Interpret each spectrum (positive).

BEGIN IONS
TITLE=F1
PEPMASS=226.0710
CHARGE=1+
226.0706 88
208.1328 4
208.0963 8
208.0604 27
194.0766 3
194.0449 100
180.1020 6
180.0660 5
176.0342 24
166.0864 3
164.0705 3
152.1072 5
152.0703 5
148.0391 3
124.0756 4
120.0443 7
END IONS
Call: Ion C10H12NO5+, likely [M+H]+ of C10H11NO5; structure open. Confidence 0.96. RT = 2.3 min.
Peaks: m/z 120.0443 C7H6NO+; m/z 152.0703 C8H10NO2+ (C2H2O3 lost); m/z 176.0342 C9H6NO3+ (CH6O2 lost); m/z 180.0660 C9H10NO3+ (CH2O2 lost); m/z 194.0449 C9H8NO4+ (CH4O lost); m/z 208.0604 C10H10NO4+ (H2O lost); m/z 226.0706 precursor

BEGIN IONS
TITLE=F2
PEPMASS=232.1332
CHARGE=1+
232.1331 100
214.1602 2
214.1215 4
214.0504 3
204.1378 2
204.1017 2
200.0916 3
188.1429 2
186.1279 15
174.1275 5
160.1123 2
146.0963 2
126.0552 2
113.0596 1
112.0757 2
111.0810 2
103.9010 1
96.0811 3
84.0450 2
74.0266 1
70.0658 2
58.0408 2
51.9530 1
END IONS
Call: The ion is C14H18NO2+. Confidence 1.00. RT = 2.0 min.
Peaks: m/z 70.0658 C4H8N+; m/z 84.0450 C4H6NO+; m/z 96.0811 C6H10N+; m/z 111.0810 C7H11O+; m/z 112.0757 C6H10NO+; m/z 113.0596 C6H9O2+; m/z 126.0552 C6H8NO2+; m/z 146.0963 C10H12N+ (C4H6O2 lost); m/z 160.1123 C11H14N+ (C3H4O2 lost); m/z 174.1275 C12H16N+ (C2H2O2 lost); m/z 186.1279 C13H16N+ (CH2O2 lost); m/z 188.1429 C13H18N+ (CO2 lost); m/z 204.1017 C12H14NO2+ (C2H4 lost); m/z 232.1331 precursor

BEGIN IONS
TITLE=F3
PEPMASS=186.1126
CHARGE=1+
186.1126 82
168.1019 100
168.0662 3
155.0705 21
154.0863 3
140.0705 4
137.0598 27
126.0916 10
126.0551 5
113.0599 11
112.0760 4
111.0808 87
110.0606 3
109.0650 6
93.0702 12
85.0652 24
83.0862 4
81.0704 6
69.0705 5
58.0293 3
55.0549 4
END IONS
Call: The ion is C9H16NO3+. Confidence 1.00. RT = 1.8 min.
Peaks: m/z 69.0705 C5H9+; m/z 81.0704 C6H9+; m/z 85.0652 C5H9O+; m/z 93.0702 C7H9+ (C2H7NO3 lost); m/z 109.0650 C7H9O+ (C2H7NO2 lost); m/z 111.0808 C7H11O+ (C2H5NO2 lost); m/z 113.0599 C6H9O2+ (C3H7NO lost); m/z 126.0551 C6H8NO2+ (C3H8O lost); m/z 126.0916 C7H12NO+ (C2H4O2 lost); m/z 137.0598 C8H9O2+ (CH7NO lost); m/z 155.0705 C8H11O3+ (CH5N lost); m/z 168.1019 C9H14NO2+ (H2O lost); m/z 186.1126 precursor

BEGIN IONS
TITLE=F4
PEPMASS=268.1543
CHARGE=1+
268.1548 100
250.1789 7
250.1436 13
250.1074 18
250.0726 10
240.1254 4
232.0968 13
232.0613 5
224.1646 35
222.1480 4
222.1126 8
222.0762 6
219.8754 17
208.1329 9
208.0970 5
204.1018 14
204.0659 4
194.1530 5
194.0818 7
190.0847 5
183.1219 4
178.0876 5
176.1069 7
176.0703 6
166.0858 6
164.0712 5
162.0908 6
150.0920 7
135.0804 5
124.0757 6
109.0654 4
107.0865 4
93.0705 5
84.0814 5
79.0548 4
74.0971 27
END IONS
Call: The ion is C14H22NO4+. Confidence 0.99. RT = 1.9 min.
Peaks: m/z 74.0971 C4H12N+; m/z 79.0548 C6H7+; m/z 84.0814 C5H10N+; m/z 93.0705 C7H9+; m/z 107.0865 C8H11+; m/z 109.0654 C7H9O+; m/z 124.0757 C7H10NO+; m/z 135.0804 C9H11O+; m/z 150.0920 C9H12NO+; m/z 162.0908 C10H12NO+; m/z 164.0712 C9H10NO2+; m/z 166.0858 C9H12NO2+; m/z 176.1069 C11H14NO+ (C3H8O3 lost); m/z 178.0876 C10H12NO2+ (C4H10O2 lost); m/z 194.0818 C10H12NO3+ (C4H10O lost); m/z 204.1018 C12H14NO2+ (C2H8O2 lost); m/z 208.0970 C11H14NO3+ (C3H8O lost); m/z 208.1329 C12H18NO2+ (C2H4O2 lost); m/z 222.1126 C12H16NO3+ (C2H6O lost); m/z 224.1646 C13H22NO2+ (CO2 lost); m/z 250.1436 C14H20NO3+ (H2O lost); m/z 268.1548 precursor

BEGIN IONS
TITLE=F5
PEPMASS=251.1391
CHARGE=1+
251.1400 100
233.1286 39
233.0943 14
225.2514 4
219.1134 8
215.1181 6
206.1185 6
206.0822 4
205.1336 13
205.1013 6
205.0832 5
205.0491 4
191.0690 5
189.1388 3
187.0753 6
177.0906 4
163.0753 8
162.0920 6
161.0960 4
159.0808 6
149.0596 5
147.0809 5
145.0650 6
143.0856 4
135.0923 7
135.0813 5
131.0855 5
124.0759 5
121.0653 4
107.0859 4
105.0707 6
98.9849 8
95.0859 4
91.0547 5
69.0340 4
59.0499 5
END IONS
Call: The ion is C13H19N2O3+. Confidence 0.99. RT = 1.8 min.
Peaks: m/z 59.0499 C3H7O+; m/z 69.0340 C4H5O+; m/z 91.0547 C7H7+; m/z 95.0859 C7H11+; m/z 105.0707 C8H9+; m/z 107.0859 C8H11+; m/z 121.0653 C8H9O+; m/z 124.0759 C7H10NO+; m/z 131.0855 C10H11+; m/z 135.0813 C9H11O+; m/z 135.0923 C8H11N2+; m/z 143.0856 C11H11+; m/z 145.0650 C10H9O+; m/z 147.0809 C10H11O+; m/z 149.0596 C9H9O2+; m/z 159.0808 C11H11O+ (C2H8N2O2 lost); m/z 161.0960 C11H13O+ (C2H6N2O2 lost); m/z 162.0920 C10H12NO+ (C3H7NO2 lost); m/z 163.0753 C10H11O2+ (C3H8N2O lost); m/z 177.0906 C11H13O2+ (C2H6N2O lost); m/z 187.0753 C12H11O2+ (CH8N2O lost); m/z 189.1388 C12H17N2+ (CH2O3 lost); m/z 205.1336 C12H17N2O+ (CH2O2 lost); m/z 206.0822 C11H12NO3+ (C2H7N lost); m/z 206.1185 C12H16NO2+ (CH3NO lost); m/z 215.1181 C13H15N2O+ (2 H2O lost); m/z 219.1134 C12H15N2O2+ (CH4O lost); m/z 233.1286 C13H17N2O2+ (H2O lost); m/z 251.1400 precursor

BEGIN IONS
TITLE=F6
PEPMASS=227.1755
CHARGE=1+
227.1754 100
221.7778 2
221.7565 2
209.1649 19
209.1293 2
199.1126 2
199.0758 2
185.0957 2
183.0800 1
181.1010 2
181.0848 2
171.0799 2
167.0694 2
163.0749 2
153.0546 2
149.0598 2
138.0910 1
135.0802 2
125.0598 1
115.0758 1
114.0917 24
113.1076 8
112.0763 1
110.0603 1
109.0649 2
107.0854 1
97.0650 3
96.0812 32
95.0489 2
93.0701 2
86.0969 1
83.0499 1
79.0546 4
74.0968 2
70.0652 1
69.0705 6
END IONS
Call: The ion is C12H23N2O2+. Confidence 0.99. RT = 1.9 min.
Peaks: m/z 69.0705 C5H9+; m/z 70.0652 C4H8N+; m/z 74.0968 C4H12N+; m/z 79.0546 C6H7+; m/z 83.0499 C5H7O+; m/z 86.0969 C5H12N+; m/z 93.0701 C7H9+; m/z 95.0489 C6H7O+; m/z 96.0812 C6H10N+; m/z 97.0650 C6H9O+; m/z 107.0854 C8H11+; m/z 109.0649 C7H9O+; m/z 110.0603 C6H8NO+; m/z 112.0763 C6H10NO+; m/z 113.1076 C6H13N2+; m/z 114.0917 C6H12NO+; m/z 115.0758 C6H11O2+; m/z 125.0598 C7H9O2+; m/z 135.0802 C9H11O+ (C3H12N2O lost); m/z 138.0910 C8H12NO+ (C4H11NO lost); m/z 209.1649 C12H21N2O+ (H2O lost); m/z 227.1754 precursor

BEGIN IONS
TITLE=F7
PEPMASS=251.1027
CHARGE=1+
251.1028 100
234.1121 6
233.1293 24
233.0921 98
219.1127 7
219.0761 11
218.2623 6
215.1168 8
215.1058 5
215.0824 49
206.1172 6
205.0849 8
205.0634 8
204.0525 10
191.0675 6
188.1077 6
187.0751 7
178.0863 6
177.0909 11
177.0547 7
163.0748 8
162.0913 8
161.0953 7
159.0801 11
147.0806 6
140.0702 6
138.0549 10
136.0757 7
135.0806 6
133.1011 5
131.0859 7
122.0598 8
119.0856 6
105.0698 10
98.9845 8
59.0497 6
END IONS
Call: The ion is C12H15N2O4+. Confidence 0.98. RT = 2.1 min.
Peaks: m/z 59.0497 C3H7O+; m/z 105.0698 C8H9+; m/z 119.0856 C9H11+; m/z 122.0598 C7H8NO+; m/z 131.0859 C10H11+; m/z 133.1011 C10H13+; m/z 135.0806 C9H11O+; m/z 136.0757 C8H10NO+; m/z 138.0549 C7H8NO2+; m/z 140.0702 C7H10NO2+; m/z 147.0806 C10H11O+; m/z 159.0801 C11H11O+ (CH4N2O3 lost); m/z 162.0913 C10H12NO+ (C2H3NO3 lost); m/z 177.0547 C10H9O3+ (C2H6N2O lost); m/z 177.0909 C11H13O2+ (CH2N2O2 lost); m/z 178.0863 C10H12NO2+ (C2H3NO2 lost); m/z 215.0824 C12H11N2O2+ (2 H2O lost); m/z 219.0761 C11H11N2O3+ (CH4O lost); m/z 233.0921 C12H13N2O3+ (H2O lost); m/z 251.1028 precursor

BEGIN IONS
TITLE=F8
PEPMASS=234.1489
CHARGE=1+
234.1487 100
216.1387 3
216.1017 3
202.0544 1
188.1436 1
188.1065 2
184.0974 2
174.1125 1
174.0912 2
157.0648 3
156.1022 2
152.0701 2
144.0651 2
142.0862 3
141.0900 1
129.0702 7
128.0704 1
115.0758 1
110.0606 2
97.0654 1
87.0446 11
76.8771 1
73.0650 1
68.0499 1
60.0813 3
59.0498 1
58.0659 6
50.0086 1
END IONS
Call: The ion is C14H20NO2+. Confidence 0.95. RT = 1.8 min.
Peaks: m/z 58.0659 C3H8N+; m/z 59.0498 C3H7O+; m/z 60.0813 C3H10N+; m/z 68.0499 C4H6N+; m/z 73.0650 C4H9O+; m/z 87.0446 C4H7O2+; m/z 97.0654 C6H9O+; m/z 110.0606 C6H8NO+; m/z 115.0758 C6H11O2+; m/z 128.0704 C6H10NO2+; m/z 129.0702 C10H9+; m/z 142.0862 C7H12NO2+ (C7H8 lost); m/z 152.0701 C8H10NO2+ (C6H10 lost); m/z 156.1022 C8H14NO2+ (C6H6 lost); m/z 157.0648 C11H9O+ (C3H11NO lost); m/z 174.0912 C11H12NO+ (C3H8O lost); m/z 188.1065 C12H14NO+ (C2H6O lost); m/z 188.1436 C13H18N+ (CH2O2 lost); m/z 216.1387 C14H18NO+ (H2O lost); m/z 234.1487 precursor

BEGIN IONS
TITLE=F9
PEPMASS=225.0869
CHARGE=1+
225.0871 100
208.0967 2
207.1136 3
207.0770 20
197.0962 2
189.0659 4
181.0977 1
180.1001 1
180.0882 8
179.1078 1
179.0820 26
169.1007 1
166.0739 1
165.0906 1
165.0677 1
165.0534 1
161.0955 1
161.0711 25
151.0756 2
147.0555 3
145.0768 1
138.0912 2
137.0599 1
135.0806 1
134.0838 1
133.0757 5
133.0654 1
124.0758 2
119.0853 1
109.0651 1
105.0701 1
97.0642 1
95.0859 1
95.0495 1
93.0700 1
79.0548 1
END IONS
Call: Ion C10H13N2O4+, likely [M+H]+ of C10H12N2O4; structure open. Confidence 0.89. RT = 2.4 min.
Peaks: m/z 95.0495 C6H7O+; m/z 109.0651 C7H9O+; m/z 119.0853 C9H11+; m/z 124.0758 C7H10NO+; m/z 133.0654 C9H9O+ (CH4N2O3 lost); m/z 133.0757 C8H9N2+ (C2H4O4 lost); m/z 137.0599 C8H9O2+ (C2H4N2O2 lost); m/z 138.0912 C8H12NO+ (C2HNO3 lost); m/z 145.0768 C9H9N2+ (CH4O4 lost); m/z 147.0555 C8H7N2O+ (C2H6O3 lost); m/z 151.0756 C9H11O2+ (CH2N2O2 lost); m/z 161.0711 C9H9N2O+ (CH2O2 + H2O lost); m/z 179.0820 C9H11N2O2+ (CH2O2 lost); m/z 181.0977 C9H13N2O2+ (CO2 lost); m/z 189.0659 C10H9N2O2+ (2 H2O lost); m/z 207.0770 C10H11N2O3+ (H2O lost); m/z 225.0871 precursor
Ranked candidates for C10H12N2O4 [M+H]+: 22% 3-[5-(2-carboxyethyl)pyrazin-2-yl]propanoic acid, O=C(O)CCc1cnc(CCC(=O)O)cn1; 78% none of these

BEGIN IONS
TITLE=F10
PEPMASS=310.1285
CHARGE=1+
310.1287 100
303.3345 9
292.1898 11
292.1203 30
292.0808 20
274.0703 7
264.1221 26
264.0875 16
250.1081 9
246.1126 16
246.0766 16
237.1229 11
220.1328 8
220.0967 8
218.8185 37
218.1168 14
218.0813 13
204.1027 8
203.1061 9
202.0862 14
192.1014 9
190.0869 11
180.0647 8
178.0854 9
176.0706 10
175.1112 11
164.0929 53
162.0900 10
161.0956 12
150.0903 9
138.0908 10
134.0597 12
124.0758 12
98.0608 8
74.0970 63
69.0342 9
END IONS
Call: The ion is C15H20NO6+. Confidence 0.93. RT = 2.4 min.
Peaks: m/z 69.0342 C4H5O+; m/z 74.0970 C4H12N+; m/z 98.0608 C5H8NO+; m/z 124.0758 C7H10NO+; m/z 134.0597 C8H8NO+; m/z 138.0908 C8H12NO+; m/z 161.0956 C11H13O+; m/z 164.0929 C6H14NO4+; m/z 175.1112 C12H15O+; m/z 176.0706 C10H10NO2+; m/z 190.0869 C11H12NO2+; m/z 202.0862 C12H12NO2+; m/z 204.1027 C12H14NO2+; m/z 218.0813 C12H12NO3+ (C3H8O3 lost); m/z 220.0967 C12H14NO3+ (C3H6O3 lost); m/z 220.1328 C13H18NO2+ (C2H2O4 lost); m/z 246.0766 C13H12NO4+ (C2H8O2 lost); m/z 246.1126 C14H16NO3+ (CH2O2 + H2O lost); m/z 250.1081 C13H16NO4+ (C2H4O2 lost); m/z 264.0875 C13H14NO5+ (C2H6O lost); m/z 310.1287 precursor

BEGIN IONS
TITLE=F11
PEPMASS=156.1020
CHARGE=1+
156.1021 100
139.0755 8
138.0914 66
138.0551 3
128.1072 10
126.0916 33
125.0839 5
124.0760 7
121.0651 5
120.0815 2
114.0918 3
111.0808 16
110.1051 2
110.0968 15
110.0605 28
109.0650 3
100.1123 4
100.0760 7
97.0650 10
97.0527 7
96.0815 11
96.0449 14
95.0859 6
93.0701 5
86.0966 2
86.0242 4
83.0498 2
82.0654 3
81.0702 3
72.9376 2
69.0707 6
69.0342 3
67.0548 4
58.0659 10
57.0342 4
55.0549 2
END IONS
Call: Ion C8H14NO2+, likely [M+H]+ of C8H13NO2; structure open. Confidence 0.82. RT = 2.3 min.
Peaks: m/z 57.0342 C3H5O+ (C5H9NO lost); m/z 58.0659 C3H8N+ (C5H6O2 lost); m/z 67.0548 C5H7+ (C3H7NO2 lost); m/z 69.0342 C4H5O+ (C4H9NO lost); m/z 69.0707 C5H9+ (C3H5NO2 lost); m/z 81.0702 C6H9+ (C2H5NO2 lost); m/z 82.0654 C5H8N+ (C3H6O2 lost); m/z 86.0242 C3H4NO2+ (C5H10 lost); m/z 93.0701 C7H9+ (CH5NO2 lost); m/z 95.0859 C7H11+ (CH3NO2 lost); m/z 96.0449 C5H6NO+ (C3H8O lost); m/z 96.0815 C6H10N+ (C2H4O2 lost); m/z 97.0650 C6H9O+ (C2H5NO lost); m/z 100.0760 C5H10NO+ (C3H4O lost); m/z 100.1123 C6H14N+ (C2O2 lost); m/z 110.0605 C6H8NO+ (C2H6O lost); m/z 110.0968 C7H12N+ (CH2O2 lost); m/z 111.0808 C7H11O+ (CH3NO lost); m/z 114.0918 C6H12NO+ (C2H2O lost); m/z 121.0651 C8H9O+ (H2O + NH3 lost); m/z 124.0760 C7H10NO+ (CH4O lost); m/z 126.0916 C7H12NO+ (CH2O lost); m/z 128.1072 C7H14NO+ (CO lost); m/z 138.0914 C8H12NO+ (H2O lost); m/z 139.0755 C8H11O2+ (NH3 lost); m/z 156.1021 precursor

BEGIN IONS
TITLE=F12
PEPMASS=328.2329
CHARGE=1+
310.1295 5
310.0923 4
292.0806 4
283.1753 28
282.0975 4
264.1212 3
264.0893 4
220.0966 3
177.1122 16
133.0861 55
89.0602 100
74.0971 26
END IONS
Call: The ion is C14H34NO7+. Class: Organooxygen compounds. Confidence 0.97. RT = 2.2 min.
Peaks: m/z 89.0602 C4H9O2+; m/z 133.0861 C6H13O3+; m/z 177.1122 C8H17O4+; m/z 283.1753 C12H27O7+ (C2H7N lost)

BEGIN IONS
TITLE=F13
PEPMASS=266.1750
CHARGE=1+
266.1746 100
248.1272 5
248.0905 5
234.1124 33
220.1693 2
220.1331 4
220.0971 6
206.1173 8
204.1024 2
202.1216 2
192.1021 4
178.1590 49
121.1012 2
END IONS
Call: The ion is C15H24NO3+. Confidence 0.99. RT = 2.3 min.
Peaks: m/z 121.1012 C9H13+; m/z 178.1590 C12H20N+ (C3H4O3 lost); m/z 192.1021 C11H14NO2+ (C4H10O lost); m/z 206.1173 C12H16NO2+ (C3H8O lost); m/z 220.1331 C13H18NO2+ (C2H6O lost); m/z 266.1746 precursor

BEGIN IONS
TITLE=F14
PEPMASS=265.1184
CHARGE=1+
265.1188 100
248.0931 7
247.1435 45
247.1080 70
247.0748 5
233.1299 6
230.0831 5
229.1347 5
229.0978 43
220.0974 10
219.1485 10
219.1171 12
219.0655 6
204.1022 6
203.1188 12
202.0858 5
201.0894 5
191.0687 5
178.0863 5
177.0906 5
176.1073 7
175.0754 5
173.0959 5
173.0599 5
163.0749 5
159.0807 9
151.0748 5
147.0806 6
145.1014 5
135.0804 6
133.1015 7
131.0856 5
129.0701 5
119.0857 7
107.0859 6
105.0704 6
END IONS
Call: The ion is C13H17N2O4+. Confidence 0.99. RT = 2.0 min.
Peaks: m/z 105.0704 C8H9+; m/z 107.0859 C8H11+; m/z 119.0857 C9H11+; m/z 129.0701 C10H9+; m/z 131.0856 C10H11+; m/z 133.1015 C10H13+; m/z 135.0804 C9H11O+; m/z 145.1014 C11H13+; m/z 147.0806 C10H11O+; m/z 151.0748 C9H11O2+; m/z 159.0807 C11H11O+; m/z 163.0749 C10H11O2+; m/z 173.0599 C11H9O2+ (C2H8N2O2 lost); m/z 173.0959 C12H13O+ (CH4N2O3 lost); m/z 175.0754 C11H11O2+ (C2H6N2O2 lost); m/z 176.1073 C11H14NO+ (C2H3NO3 lost); m/z 177.0906 C11H13O2+ (C2H4N2O2 lost); m/z 178.0863 C10H12NO2+ (C3H5NO2 lost); m/z 203.1188 C12H15N2O+ (CH2O3 lost); m/z 204.1022 C12H14NO2+ (CH3NO2 lost); m/z 219.0655 C12H11O4+ (CH6N2 lost); m/z 220.0974 C12H14NO3+ (CH3NO lost); m/z 229.0978 C13H13N2O2+ (2 H2O lost); m/z 247.1080 C13H15N2O3+ (H2O lost); m/z 248.0931 C13H14NO4+ (NH3 lost); m/z 265.1188 precursor

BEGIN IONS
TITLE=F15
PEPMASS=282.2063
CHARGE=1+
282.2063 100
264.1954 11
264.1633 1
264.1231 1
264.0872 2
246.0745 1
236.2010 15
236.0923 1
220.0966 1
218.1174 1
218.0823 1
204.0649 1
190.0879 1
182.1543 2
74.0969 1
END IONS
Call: The ion is C16H28NO3+. Confidence 0.99. RT = 2.6 min.
Peaks: m/z 74.0969 C4H12N+; m/z 182.1543 C11H20NO+; m/z 236.2010 C15H26NO+ (CH2O2 lost); m/z 282.2063 precursor

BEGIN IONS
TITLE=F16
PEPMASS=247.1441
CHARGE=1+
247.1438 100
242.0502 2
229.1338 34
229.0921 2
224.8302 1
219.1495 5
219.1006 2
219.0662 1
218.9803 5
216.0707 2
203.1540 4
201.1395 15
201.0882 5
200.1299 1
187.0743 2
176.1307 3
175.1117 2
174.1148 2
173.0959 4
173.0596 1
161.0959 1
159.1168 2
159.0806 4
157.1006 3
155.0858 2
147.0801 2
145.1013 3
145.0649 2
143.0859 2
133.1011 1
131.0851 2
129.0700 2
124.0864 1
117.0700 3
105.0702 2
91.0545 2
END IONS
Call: The ion is C14H19N2O2+. Confidence 0.98. RT = 2.3 min.
Peaks: m/z 91.0545 C7H7+; m/z 105.0702 C8H9+; m/z 117.0700 C9H9+; m/z 129.0700 C10H9+; m/z 131.0851 C10H11+; m/z 143.0859 C11H11+; m/z 145.0649 C10H9O+; m/z 145.1013 C11H13+; m/z 147.0801 C10H11O+; m/z 155.0858 C12H11+ (C2H8N2O2 lost); m/z 157.1006 C12H13+ (C2H6N2O2 lost); m/z 159.0806 C11H11O+ (C3H8N2O lost); m/z 159.1168 C12H15+ (C2H4N2O2 lost); m/z 173.0959 C12H13O+ (C2H6N2O lost); m/z 175.1117 C12H15O+ (C2H4N2O lost); m/z 201.1395 C13H17N2+ (CH2O2 lost); m/z 203.1540 C13H19N2+ (CO2 lost); m/z 219.1495 C13H19N2O+ (CO lost); m/z 229.1338 C14H17N2O+ (H2O lost); m/z 247.1438 precursor

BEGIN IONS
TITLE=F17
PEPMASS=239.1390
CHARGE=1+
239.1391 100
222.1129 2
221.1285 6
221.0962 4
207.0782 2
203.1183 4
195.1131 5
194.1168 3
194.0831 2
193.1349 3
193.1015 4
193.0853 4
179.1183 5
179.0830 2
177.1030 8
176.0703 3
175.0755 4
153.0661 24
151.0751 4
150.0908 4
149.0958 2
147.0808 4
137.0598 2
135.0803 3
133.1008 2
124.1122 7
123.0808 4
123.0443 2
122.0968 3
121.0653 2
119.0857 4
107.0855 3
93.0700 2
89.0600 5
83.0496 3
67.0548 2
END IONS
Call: The ion is C12H19N2O3+. Confidence 0.97. RT = 2.1 min.
Peaks: m/z 67.0548 C5H7+; m/z 83.0496 C5H7O+; m/z 93.0700 C7H9+; m/z 107.0855 C8H11+; m/z 119.0857 C9H11+; m/z 121.0653 C8H9O+; m/z 122.0968 C8H12N+; m/z 123.0443 C7H7O2+; m/z 123.0808 C8H11O+; m/z 124.1122 C8H14N+; m/z 133.1008 C10H13+; m/z 135.0803 C9H11O+; m/z 137.0598 C8H9O2+; m/z 147.0808 C10H11O+ (C2H8N2O2 lost); m/z 149.0958 C10H13O+ (C2H6N2O2 lost); m/z 150.0908 C9H12NO+ (C3H7NO2 lost); m/z 151.0751 C9H11O2+ (C3H8N2O lost); m/z 153.0661 C7H9N2O2+ (C5H10O lost); m/z 175.0755 C11H11O2+ (CH8N2O lost); m/z 176.0703 C10H10NO2+ (C2H9NO lost); m/z 177.1030 C10H13N2O+ (C2H6O2 lost); m/z 179.1183 C10H15N2O+ (C2H4O2 lost); m/z 193.1349 C11H17N2O+ (CH2O2 lost); m/z 195.1131 C10H15N2O2+ (C2H4O lost); m/z 203.1183 C12H15N2O+ (2 H2O lost); m/z 221.1285 C12H17N2O2+ (H2O lost); m/z 222.1129 C12H16NO3+ (NH3 lost); m/z 239.1391 precursor

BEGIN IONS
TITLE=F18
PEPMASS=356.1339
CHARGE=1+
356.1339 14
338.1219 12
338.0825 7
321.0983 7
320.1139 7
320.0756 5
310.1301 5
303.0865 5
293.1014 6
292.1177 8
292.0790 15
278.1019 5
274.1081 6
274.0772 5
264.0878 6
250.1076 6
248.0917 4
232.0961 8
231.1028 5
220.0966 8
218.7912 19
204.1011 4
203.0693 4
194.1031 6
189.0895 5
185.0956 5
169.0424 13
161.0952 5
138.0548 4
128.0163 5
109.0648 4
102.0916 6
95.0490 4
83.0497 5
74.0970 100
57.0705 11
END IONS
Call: The ion is C16H22NO8+. Confidence 0.94. RT = 2.2 min.
Peaks: m/z 57.0705 C4H9+; m/z 74.0970 C4H12N+; m/z 83.0497 C5H7O+; m/z 95.0490 C6H7O+; m/z 102.0916 C5H12NO+; m/z 109.0648 C7H9O+; m/z 138.0548 C7H8NO2+; m/z 185.0956 C13H13O+; m/z 194.1031 C7H16NO5+; m/z 220.0966 C12H14NO3+; m/z 231.1028 C14H15O3+; m/z 248.0917 C13H14NO4+; m/z 250.1076 C13H16NO4+; m/z 264.0878 C13H14NO5+ (C3H8O3 lost); m/z 274.1081 C15H16NO4+ (CH6O4 lost); m/z 303.0865 C16H15O6+ (2 H2O + NH3 lost); m/z 310.1301 C15H20NO6+ (CH2O2 lost); m/z 320.1139 C16H18NO6+ (2 H2O lost); m/z 321.0983 C16H17O7+ (H2O + NH3 lost); m/z 356.1339 precursor

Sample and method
Source given for the study: environmental samples
Mass spectrometer: Q Exactive
Setting: CTD cast seawater
Method: LC-MS/MS positive mode, Q Exactive
Material: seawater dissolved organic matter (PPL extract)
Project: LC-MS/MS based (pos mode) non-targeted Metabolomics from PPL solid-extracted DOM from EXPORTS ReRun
Tags: dom, EXPORTS, Marine Metabolomics
